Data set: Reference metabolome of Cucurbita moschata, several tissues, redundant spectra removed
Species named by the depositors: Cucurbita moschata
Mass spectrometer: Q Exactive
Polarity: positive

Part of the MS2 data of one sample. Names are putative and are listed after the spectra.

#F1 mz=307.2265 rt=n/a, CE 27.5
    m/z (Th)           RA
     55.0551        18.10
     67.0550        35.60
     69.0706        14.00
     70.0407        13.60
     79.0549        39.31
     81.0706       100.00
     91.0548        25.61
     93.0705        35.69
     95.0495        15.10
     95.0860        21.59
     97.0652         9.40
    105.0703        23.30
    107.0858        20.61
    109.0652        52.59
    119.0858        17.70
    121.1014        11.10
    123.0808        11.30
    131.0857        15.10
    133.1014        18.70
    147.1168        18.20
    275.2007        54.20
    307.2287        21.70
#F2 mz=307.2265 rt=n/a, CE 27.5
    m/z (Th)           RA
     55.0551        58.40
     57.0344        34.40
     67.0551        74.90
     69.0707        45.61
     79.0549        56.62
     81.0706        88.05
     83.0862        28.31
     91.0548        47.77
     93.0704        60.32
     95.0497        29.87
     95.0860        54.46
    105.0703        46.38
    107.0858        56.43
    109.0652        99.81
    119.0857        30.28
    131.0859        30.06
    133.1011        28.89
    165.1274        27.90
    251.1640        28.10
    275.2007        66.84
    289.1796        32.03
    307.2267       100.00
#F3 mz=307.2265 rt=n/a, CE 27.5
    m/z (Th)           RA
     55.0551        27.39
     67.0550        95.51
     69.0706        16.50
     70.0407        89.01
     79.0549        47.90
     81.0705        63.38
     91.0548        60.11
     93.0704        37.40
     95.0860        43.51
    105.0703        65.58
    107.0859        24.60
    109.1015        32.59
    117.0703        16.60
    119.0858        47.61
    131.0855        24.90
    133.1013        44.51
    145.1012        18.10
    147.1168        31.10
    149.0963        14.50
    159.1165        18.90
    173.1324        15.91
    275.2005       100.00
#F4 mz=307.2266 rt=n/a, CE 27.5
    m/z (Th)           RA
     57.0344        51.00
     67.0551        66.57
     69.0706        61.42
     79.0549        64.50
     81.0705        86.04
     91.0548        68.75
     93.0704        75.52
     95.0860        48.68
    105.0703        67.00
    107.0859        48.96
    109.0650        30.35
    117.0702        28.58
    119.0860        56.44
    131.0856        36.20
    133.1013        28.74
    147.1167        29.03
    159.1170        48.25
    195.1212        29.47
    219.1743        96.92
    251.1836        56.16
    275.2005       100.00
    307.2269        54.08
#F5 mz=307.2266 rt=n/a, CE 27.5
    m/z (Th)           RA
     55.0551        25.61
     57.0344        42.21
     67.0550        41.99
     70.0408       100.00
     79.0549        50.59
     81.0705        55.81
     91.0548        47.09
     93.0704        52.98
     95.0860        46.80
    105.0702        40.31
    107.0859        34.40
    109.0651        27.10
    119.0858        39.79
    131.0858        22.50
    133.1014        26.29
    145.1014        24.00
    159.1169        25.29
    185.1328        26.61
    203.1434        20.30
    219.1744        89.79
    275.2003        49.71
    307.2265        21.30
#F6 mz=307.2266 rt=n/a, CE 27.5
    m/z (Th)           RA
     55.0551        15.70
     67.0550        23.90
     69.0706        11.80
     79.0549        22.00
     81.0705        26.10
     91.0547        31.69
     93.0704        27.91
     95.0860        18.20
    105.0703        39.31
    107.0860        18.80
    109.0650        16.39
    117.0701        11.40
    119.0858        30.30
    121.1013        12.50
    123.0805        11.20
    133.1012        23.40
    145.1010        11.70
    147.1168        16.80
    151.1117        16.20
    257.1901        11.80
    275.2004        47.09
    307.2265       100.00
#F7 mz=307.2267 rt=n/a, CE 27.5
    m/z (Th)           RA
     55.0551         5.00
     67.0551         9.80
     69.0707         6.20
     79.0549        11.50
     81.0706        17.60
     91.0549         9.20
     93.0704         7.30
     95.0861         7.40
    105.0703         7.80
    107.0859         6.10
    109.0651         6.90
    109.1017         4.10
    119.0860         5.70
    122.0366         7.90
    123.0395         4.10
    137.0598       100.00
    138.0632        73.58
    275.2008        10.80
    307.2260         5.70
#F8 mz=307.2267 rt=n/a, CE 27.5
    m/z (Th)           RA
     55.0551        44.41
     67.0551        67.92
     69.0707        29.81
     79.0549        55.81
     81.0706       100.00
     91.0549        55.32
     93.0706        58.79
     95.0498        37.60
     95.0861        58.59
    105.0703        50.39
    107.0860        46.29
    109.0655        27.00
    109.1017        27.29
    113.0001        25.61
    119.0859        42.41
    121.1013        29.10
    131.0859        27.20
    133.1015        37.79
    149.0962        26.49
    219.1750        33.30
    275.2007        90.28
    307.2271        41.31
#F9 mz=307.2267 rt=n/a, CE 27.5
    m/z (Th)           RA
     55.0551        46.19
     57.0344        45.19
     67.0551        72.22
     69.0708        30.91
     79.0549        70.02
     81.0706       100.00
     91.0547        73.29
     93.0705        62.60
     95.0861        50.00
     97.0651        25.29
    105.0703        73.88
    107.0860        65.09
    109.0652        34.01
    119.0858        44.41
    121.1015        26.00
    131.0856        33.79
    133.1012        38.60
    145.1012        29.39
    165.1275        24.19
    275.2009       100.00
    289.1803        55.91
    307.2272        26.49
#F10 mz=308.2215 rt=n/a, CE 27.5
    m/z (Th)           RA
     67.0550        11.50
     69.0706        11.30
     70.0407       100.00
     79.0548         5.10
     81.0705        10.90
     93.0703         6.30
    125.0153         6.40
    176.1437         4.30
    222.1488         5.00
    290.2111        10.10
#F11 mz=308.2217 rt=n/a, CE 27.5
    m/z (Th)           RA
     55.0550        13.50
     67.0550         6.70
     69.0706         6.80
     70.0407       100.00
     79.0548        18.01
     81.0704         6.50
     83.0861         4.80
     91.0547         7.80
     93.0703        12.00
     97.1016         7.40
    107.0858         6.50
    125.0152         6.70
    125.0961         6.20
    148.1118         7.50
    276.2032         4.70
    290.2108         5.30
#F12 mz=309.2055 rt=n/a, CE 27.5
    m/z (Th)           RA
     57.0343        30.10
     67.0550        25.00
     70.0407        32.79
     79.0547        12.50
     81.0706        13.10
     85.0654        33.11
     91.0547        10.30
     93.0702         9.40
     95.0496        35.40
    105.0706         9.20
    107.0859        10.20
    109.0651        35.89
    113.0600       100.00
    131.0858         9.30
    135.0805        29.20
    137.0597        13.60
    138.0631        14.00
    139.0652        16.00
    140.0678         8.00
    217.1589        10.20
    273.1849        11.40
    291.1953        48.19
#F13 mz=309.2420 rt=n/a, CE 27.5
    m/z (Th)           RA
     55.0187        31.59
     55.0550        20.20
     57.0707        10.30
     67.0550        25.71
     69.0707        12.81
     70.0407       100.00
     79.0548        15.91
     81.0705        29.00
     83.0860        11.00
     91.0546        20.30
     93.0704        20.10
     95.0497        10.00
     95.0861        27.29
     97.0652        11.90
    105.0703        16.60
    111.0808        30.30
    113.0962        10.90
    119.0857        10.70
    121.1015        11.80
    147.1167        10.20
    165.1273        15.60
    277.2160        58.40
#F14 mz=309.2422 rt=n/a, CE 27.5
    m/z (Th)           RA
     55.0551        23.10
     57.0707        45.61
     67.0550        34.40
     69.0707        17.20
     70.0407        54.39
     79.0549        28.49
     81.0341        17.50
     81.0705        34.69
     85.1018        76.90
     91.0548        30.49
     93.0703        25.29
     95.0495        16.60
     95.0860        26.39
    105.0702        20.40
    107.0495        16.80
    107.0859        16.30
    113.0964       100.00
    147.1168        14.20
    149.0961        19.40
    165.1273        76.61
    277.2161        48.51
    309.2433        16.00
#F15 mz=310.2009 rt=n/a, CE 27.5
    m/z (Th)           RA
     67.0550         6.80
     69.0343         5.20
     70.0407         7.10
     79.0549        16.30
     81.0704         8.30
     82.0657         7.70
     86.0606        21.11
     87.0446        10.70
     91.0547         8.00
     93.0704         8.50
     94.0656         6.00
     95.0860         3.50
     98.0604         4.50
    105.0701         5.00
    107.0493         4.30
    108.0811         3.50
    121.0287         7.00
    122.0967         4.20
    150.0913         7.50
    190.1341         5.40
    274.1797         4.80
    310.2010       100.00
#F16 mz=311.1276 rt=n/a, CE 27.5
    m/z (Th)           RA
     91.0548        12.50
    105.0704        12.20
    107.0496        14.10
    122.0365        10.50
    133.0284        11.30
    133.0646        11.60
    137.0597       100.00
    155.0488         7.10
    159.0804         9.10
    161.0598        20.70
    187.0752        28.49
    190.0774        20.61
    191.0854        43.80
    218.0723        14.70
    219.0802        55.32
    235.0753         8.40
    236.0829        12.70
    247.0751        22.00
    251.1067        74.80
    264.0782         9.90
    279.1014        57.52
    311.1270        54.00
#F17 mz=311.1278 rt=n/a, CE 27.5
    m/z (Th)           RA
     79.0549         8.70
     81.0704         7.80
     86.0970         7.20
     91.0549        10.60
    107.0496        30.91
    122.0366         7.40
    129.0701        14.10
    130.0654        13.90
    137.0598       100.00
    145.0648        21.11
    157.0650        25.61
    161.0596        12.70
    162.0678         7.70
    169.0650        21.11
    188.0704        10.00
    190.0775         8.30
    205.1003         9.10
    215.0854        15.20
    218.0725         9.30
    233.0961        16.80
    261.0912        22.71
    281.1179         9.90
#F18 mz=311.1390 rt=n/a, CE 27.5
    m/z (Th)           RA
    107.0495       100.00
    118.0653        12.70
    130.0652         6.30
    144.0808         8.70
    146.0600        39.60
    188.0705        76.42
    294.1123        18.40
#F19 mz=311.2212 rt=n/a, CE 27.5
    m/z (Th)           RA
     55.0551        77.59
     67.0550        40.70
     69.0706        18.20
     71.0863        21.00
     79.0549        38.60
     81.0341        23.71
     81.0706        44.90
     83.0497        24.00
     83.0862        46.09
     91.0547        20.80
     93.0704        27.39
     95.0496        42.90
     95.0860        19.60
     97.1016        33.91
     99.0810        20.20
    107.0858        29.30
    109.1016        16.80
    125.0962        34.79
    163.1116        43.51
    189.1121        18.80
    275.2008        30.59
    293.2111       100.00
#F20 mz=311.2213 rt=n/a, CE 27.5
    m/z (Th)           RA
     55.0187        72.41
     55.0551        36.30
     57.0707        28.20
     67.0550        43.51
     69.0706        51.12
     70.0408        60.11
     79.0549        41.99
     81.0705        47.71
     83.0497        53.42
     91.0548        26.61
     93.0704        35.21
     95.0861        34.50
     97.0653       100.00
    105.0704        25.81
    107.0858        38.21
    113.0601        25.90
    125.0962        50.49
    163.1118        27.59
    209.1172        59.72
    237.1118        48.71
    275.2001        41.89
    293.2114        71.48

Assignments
F1 (307.2265): Composition C19H31O3+; not identified further.
Assigned peaks: 55.0551: C4H7+; 67.0550: C5H7+; 69.0706: C5H9+; 79.0549: C6H7+; 81.0706: C6H9+; 91.0548: C7H7+; 93.0705: C7H9+; 95.0495: C6H7O+; 95.0860: C7H11+; 97.0652: C6H9O+; 105.0703: C8H9+; 107.0858: C8H11+; 109.0652: C7H9O+; 119.0858: C9H11+; 121.1014: C9H13+; 123.0808: C8H11O+; 131.0857: C10H11+; 133.1014: C10H13+; 147.1168: C11H15+; 275.2007: C18H27O2+ loss of CH4O; 307.2287: C19H31O3+ precursor
F2 (307.2265): Composition C19H31O3+; not identified further.
Assigned peaks: 55.0551: C4H7+; 57.0344: C3H5O+; 67.0551: C5H7+; 69.0707: C5H9+; 79.0549: C6H7+; 81.0706: C6H9+; 83.0862: C6H11+; 91.0548: C7H7+; 93.0704: C7H9+; 95.0497: C6H7O+; 95.0860: C7H11+; 105.0703: C8H9+; 107.0858: C8H11+; 109.0652: C7H9O+; 119.0857: C9H11+; 131.0859: C10H11+; 133.1011: C10H13+; 165.1274: C11H17O+; 251.1640: C15H23O3+ loss of C4H8; 275.2007: C18H27O2+ loss of CH4O; 307.2267: C19H31O3+ precursor
F3 (307.2265): Composition C19H31O3+; not identified further.
Assigned peaks: 55.0551: C4H7+; 67.0550: C5H7+; 69.0706: C5H9+; 79.0549: C6H7+; 81.0705: C6H9+; 91.0548: C7H7+; 93.0704: C7H9+; 95.0860: C7H11+; 105.0703: C8H9+; 107.0859: C8H11+; 109.1015: C8H13+; 117.0703: C9H9+; 119.0858: C9H11+; 131.0855: C10H11+; 133.1013: C10H13+; 145.1012: C11H13+; 147.1168: C11H15+; 149.0963: C10H13O+; 159.1165: C12H15+; 173.1324: C13H17+; 275.2005: C18H27O2+ loss of CH4O
Chance of each structure for C19H30O3 [M+H]+: CCC=CCC1C(=O)C=CC1CCCCCCCC(=O)OC, p=10%; not listed, p=90%
F4 (307.2266): Composition C19H31O3+; not identified further.
Assigned peaks: 57.0344: C3H5O+; 67.0551: C5H7+; 69.0706: C5H9+; 79.0549: C6H7+; 81.0705: C6H9+; 91.0548: C7H7+; 93.0704: C7H9+; 95.0860: C7H11+; 105.0703: C8H9+; 107.0859: C8H11+; 109.0650: C7H9O+; 117.0702: C9H9+; 119.0860: C9H11+; 131.0856: C10H11+; 133.1013: C10H13+; 147.1167: C11H15+; 159.1170: C12H15+; 219.1743: C15H23O+ loss of C4H8O2; 275.2005: C18H27O2+ loss of CH4O; 307.2269: C19H31O3+ precursor
Chance of each structure for C19H30O3 [M+H]+: CCC=CCC1C(=O)C=CC1CCCCCCCC(=O)OC, p=10%; not listed, p=90%
F5 (307.2266): Composition C19H31O3+; not identified further.
Assigned peaks: 55.0551: C4H7+; 57.0344: C3H5O+; 67.0550: C5H7+; 79.0549: C6H7+; 81.0705: C6H9+; 91.0548: C7H7+; 93.0704: C7H9+; 95.0860: C7H11+; 105.0702: C8H9+; 107.0859: C8H11+; 109.0651: C7H9O+; 119.0858: C9H11+; 131.0858: C10H11+; 133.1014: C10H13+; 145.1014: C11H13+; 159.1169: C12H15+; 203.1434: C14H19O+; 219.1744: C15H23O+ loss of C4H8O2; 275.2003: C18H27O2+ loss of CH4O; 307.2265: C19H31O3+ precursor
F6 (307.2266): Composition C19H31O3+; not identified further.
Assigned peaks: 55.0551: C4H7+; 67.0550: C5H7+; 69.0706: C5H9+; 79.0549: C6H7+; 81.0705: C6H9+; 91.0547: C7H7+; 93.0704: C7H9+; 95.0860: C7H11+; 105.0703: C8H9+; 107.0860: C8H11+; 109.0650: C7H9O+; 117.0701: C9H9+; 119.0858: C9H11+; 121.1013: C9H13+; 123.0805: C8H11O+; 133.1012: C10H13+; 145.1010: C11H13+; 147.1168: C11H15+; 151.1117: C10H15O+; 257.1901: C18H25O+ loss of CH6O2; 275.2004: C18H27O2+ loss of CH4O; 307.2265: C19H31O3+ precursor
Chance of each structure for C19H30O3 [M+H]+: CCC=CCC1C(=O)C=CC1CCCCCCCC(=O)OC, p=10%; not listed, p=90%
F7 (307.2267): Composition C19H31O3+; not identified further.
Assigned peaks: 55.0551: C4H7+; 67.0551: C5H7+; 69.0707: C5H9+; 79.0549: C6H7+; 81.0706: C6H9+; 91.0549: C7H7+; 93.0704: C7H9+; 95.0861: C7H11+; 105.0703: C8H9+; 107.0859: C8H11+; 109.0651: C7H9O+; 109.1017: C8H13+; 119.0860: C9H11+; 137.0598: C8H9O2+; 275.2008: C18H27O2+ loss of CH4O; 307.2260: C19H31O3+ precursor
F8 (307.2267): Composition C19H31O3+; not identified further.
Assigned peaks: 55.0551: C4H7+; 67.0551: C5H7+; 69.0707: C5H9+; 79.0549: C6H7+; 81.0706: C6H9+; 91.0549: C7H7+; 93.0706: C7H9+; 95.0498: C6H7O+; 95.0861: C7H11+; 105.0703: C8H9+; 107.0860: C8H11+; 109.0655: C7H9O+; 109.1017: C8H13+; 119.0859: C9H11+; 121.1013: C9H13+; 131.0859: C10H11+; 133.1015: C10H13+; 149.0962: C10H13O+; 219.1750: C15H23O+ loss of C4H8O2; 275.2007: C18H27O2+ loss of CH4O; 307.2271: C19H31O3+ precursor
Chance of each structure for C19H30O3 [M+H]+: CCC=CCC1C(=O)C=CC1CCCCCCCC(=O)OC, p=10%; not listed, p=90%
F9 (307.2267): Composition C19H31O3+; not identified further.
Assigned peaks: 55.0551: C4H7+; 57.0344: C3H5O+; 67.0551: C5H7+; 69.0708: C5H9+; 79.0549: C6H7+; 81.0706: C6H9+; 91.0547: C7H7+; 93.0705: C7H9+; 95.0861: C7H11+; 97.0651: C6H9O+; 105.0703: C8H9+; 107.0860: C8H11+; 109.0652: C7H9O+; 119.0858: C9H11+; 121.1015: C9H13+; 131.0856: C10H11+; 133.1012: C10H13+; 145.1012: C11H13+; 165.1275: C11H17O+; 275.2009: C18H27O2+ loss of CH4O; 307.2272: C19H31O3+ precursor
Chance of each structure for C19H30O3 [M+H]+: CCC=CCC1C(=O)C=CC1CCCCCCCC(=O)OC, p=10%; not listed, p=90%
F10 (308.2215): Composition C18H30NO3+; not identified further.
Assigned peaks: 67.0550: C5H7+; 69.0706: C5H9+; 79.0548: C6H7+; 81.0705: C6H9+; 93.0703: C7H9+; 176.1437: C12H18N+; 222.1488: C13H20NO2+ loss of C5H10O
F11 (308.2217): Composition C18H30NO3+; not identified further.
Assigned peaks: 55.0550: C4H7+; 67.0550: C5H7+; 69.0706: C5H9+; 79.0548: C6H7+; 81.0704: C6H9+; 83.0861: C6H11+; 91.0547: C7H7+; 93.0703: C7H9+; 97.1016: C7H13+; 107.0858: C8H11+; 125.0961: C8H13O+; 148.1118: C10H14N+
F12 (309.2055): Composition C18H29O4+; not identified further.
Assigned peaks: 57.0343: C3H5O+; 67.0550: C5H7+; 79.0547: C6H7+; 81.0706: C6H9+; 85.0654: C5H9O+; 91.0547: C7H7+; 93.0702: C7H9+; 95.0496: C6H7O+; 105.0706: C8H9+; 107.0859: C8H11+; 109.0651: C7H9O+; 113.0600: C6H9O2+; 131.0858: C10H11+; 135.0805: C9H11O+; 137.0597: C8H9O2+; 217.1589: C15H21O+ loss of C3H8O3; 273.1849: C18H25O2+ loss of 2 H2O; 291.1953: C18H27O3+ loss of H2O
F13 (309.2420): Composition C19H33O3+; not identified further.
Assigned peaks: 55.0187: C3H3O+; 55.0550: C4H7+; 57.0707: C4H9+; 67.0550: C5H7+; 69.0707: C5H9+; 79.0548: C6H7+; 81.0705: C6H9+; 83.0860: C6H11+; 91.0546: C7H7+; 93.0704: C7H9+; 95.0497: C6H7O+; 95.0861: C7H11+; 97.0652: C6H9O+; 105.0703: C8H9+; 111.0808: C7H11O+; 113.0962: C7H13O+; 119.0857: C9H11+; 121.1015: C9H13+; 147.1167: C11H15+; 165.1273: C11H17O+; 277.2160: C18H29O2+ loss of CH4O
F14 (309.2422): Composition C19H33O3+; not identified further.
Assigned peaks: 55.0551: C4H7+; 57.0707: C4H9+; 67.0550: C5H7+; 69.0707: C5H9+; 79.0549: C6H7+; 81.0341: C5H5O+; 81.0705: C6H9+; 85.1018: C6H13+; 91.0548: C7H7+; 93.0703: C7H9+; 95.0495: C6H7O+; 95.0860: C7H11+; 105.0702: C8H9+; 107.0495: C7H7O+; 107.0859: C8H11+; 113.0964: C7H13O+; 147.1168: C11H15+; 149.0961: C10H13O+; 165.1273: C11H17O+; 277.2161: C18H29O2+ loss of CH4O; 309.2433: C19H33O3+ precursor
F15 (310.2009): Composition C17H28NO4+; not identified further.
Assigned peaks: 67.0550: C5H7+; 69.0343: C4H5O+; 79.0549: C6H7+; 81.0704: C6H9+; 82.0657: C5H8N+; 86.0606: C4H8NO+; 87.0446: C4H7O2+; 91.0547: C7H7+; 93.0704: C7H9+; 94.0656: C6H8N+; 95.0860: C7H11+; 98.0604: C5H8NO+; 105.0701: C8H9+; 107.0493: C7H7O+; 108.0811: C7H10N+; 121.0287: C7H5O2+; 122.0967: C8H12N+; 150.0913: C9H12NO+; 310.2010: C17H28NO4+ precursor
F16 (311.1276): Composition C19H19O4+; not identified further.
Assigned peaks: 91.0548: C7H7+; 105.0704: C8H9+; 107.0496: C7H7O+; 122.0365: C7H6O2+•; 133.0284: C8H5O2+; 133.0646: C9H9O+; 137.0597: C8H9O2+; 155.0488: C11H7O+; 159.0804: C11H11O+; 161.0598: C10H9O2+; 187.0752: C12H11O2+; 190.0774: C15H10+•; 191.0854: C15H11+; 218.0723: C16H10O+•; 219.0802: C16H11O+ loss of C3H8O3; 235.0753: C16H11O2+ loss of C3H8O2; 236.0829: C16H12O2+•; 247.0751: C17H11O2+ loss of C2H8O2; 251.1067: C17H15O2+ loss of C2H4O2; 279.1014: C18H15O3+ loss of CH4O; 311.1270: C19H19O4+ precursor
F17 (311.1278): Composition C19H19O4+; not identified further.
Assigned peaks: 79.0549: C6H7+; 81.0704: C6H9+; 91.0549: C7H7+; 107.0496: C7H7O+; 129.0701: C10H9+; 137.0598: C8H9O2+; 145.0648: C10H9O+; 157.0650: C11H9O+; 161.0596: C10H9O2+; 169.0650: C12H9O+; 215.0854: C17H11+ loss of C2H8O4; 233.0961: C17H13O+ loss of C2H6O3; 261.0912: C18H13O2+ loss of CH6O2; 281.1179: C18H17O3+ loss of CH2O
F18 (311.1390): [M+H]+ of C18H18N2O3; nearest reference O=C(O)C(Cc1c[nH]c2ccccc12)NCc1ccccc1O, or a close isomer.
Assigned peaks: 107.0495: C7H7O+; 118.0653: C8H8N+; 130.0652: C9H8N+; 144.0808: C10H10N+; 146.0600: C9H8NO+; 188.0705: C11H10NO2+; 294.1123: C18H16NO3+ loss of NH3
F19 (311.2212): Composition C18H31O4+; not identified further.
Assigned peaks: 55.0551: C4H7+; 67.0550: C5H7+; 69.0706: C5H9+; 71.0863: C5H11+; 79.0549: C6H7+; 81.0341: C5H5O+; 81.0706: C6H9+; 83.0497: C5H7O+; 83.0862: C6H11+; 91.0547: C7H7+; 93.0704: C7H9+; 95.0496: C6H7O+; 95.0860: C7H11+; 97.1016: C7H13+; 99.0810: C6H11O+; 107.0858: C8H11+; 109.1016: C8H13+; 125.0962: C8H13O+; 163.1116: C11H15O+; 189.1121: C9H17O4+; 275.2008: C18H27O2+ loss of 2 H2O; 293.2111: C18H29O3+ loss of H2O
F20 (311.2213): Composition C18H31O4+; not identified further.
Assigned peaks: 55.0187: C3H3O+; 55.0551: C4H7+; 57.0707: C4H9+; 67.0550: C5H7+; 69.0706: C5H9+; 79.0549: C6H7+; 81.0705: C6H9+; 83.0497: C5H7O+; 91.0548: C7H7+; 93.0704: C7H9+; 95.0861: C7H11+; 97.0653: C6H9O+; 105.0704: C8H9+; 107.0858: C8H11+; 113.0601: C6H9O2+; 125.0962: C8H13O+; 163.1118: C11H15O+; 209.1172: C12H17O3+; 293.2114: C18H29O3+ loss of H2O
